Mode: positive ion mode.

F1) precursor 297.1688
TALL (over 30%): m/z 297.169 [C16H25O5+ (precursor)]
MEDIUM (10 to 30%): m/z 99.044 [C5H7O2+]
SHORT (up to 10%): m/z 81.070 [C6H9+], 95.085 [C7H11+], 135.117 [C10H15+], 145.101 [C11H13+], 163.111 [C11H15O+], 171.116 [C13H15+], 173.096, 189.127 [C13H17O+], 243.137 [C16H19O2+ loss of 3 H2O], 261.148 [C16H21O3+ loss of 2 H2O], 279.159 [C16H23O4+ loss of H2O], 279.231
Interpretation: Ion formula C16H25O5+; adduct and structure open. Confidence 0.97. Observed at 1.5 min.

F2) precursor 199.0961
TALL (over 30%): m/z 83.013 [C4H3O2+], 125.023 [C6H5O3+ loss of C4H10O], 153.091 [C9H13O2+ loss of CH2O2], 181.085 [C10H13O3+ loss of H2O]
MEDIUM (10 to 30%): m/z 125.059 [C7H9O2+ loss of C3H6O2], 139.039 [C7H7O3+ loss of C3H8O], 139.075 [C8H11O2+ loss of C2H4O2], 142.050, 154.094, 157.049 [C7H9O4+ loss of C3H6], 163.075 [C10H11O2+ loss of 2 H2O], 180.101, 181.049, 199.096 [C10H15O4+ (precursor)]
Interpretation: Ion C10H15O4+, likely [M+H]+ of C10H14O4; structure open. Confidence 0.96. Observed at 1.6 min.

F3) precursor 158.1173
TALL (over 30%): m/z 158.117 [C8H16NO2+ (precursor)]
MEDIUM (10 to 30%): m/z 95.085 [C7H11+ loss of CH5NO2]
SHORT (up to 10%): m/z 55.054 [C4H7+], 69.033 [C4H5O+ loss of C4H11NO], 69.070 [C5H9+ loss of C3H7NO2], 81.070 [C6H9+ loss of C2H7NO2], 97.101 [C7H13+ loss of CH3NO2], 98.096 [C6H12N+ loss of C2H4O2], 99.044 [C5H7O2+ loss of C3H9N], 99.080 [C6H11O+ loss of C2H5NO], 123.080 [C8H11O+ loss of H2O + NH3], 125.002, 140.107 [C8H14NO+ loss of H2O], 141.091 [C8H13O2+ loss of NH3]
Interpretation: Ion formula C8H16NO2+; adduct and structure open. Confidence 0.99. Observed at 1.6 min.

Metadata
Source: Alternaria
Acquired on: Q Exactive
Preparation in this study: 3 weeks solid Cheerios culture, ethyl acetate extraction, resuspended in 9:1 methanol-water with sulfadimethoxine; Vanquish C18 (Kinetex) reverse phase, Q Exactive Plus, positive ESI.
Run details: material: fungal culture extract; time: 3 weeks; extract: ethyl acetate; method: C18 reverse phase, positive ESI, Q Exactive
Study: Chemical and Genetic Fungal Diversity
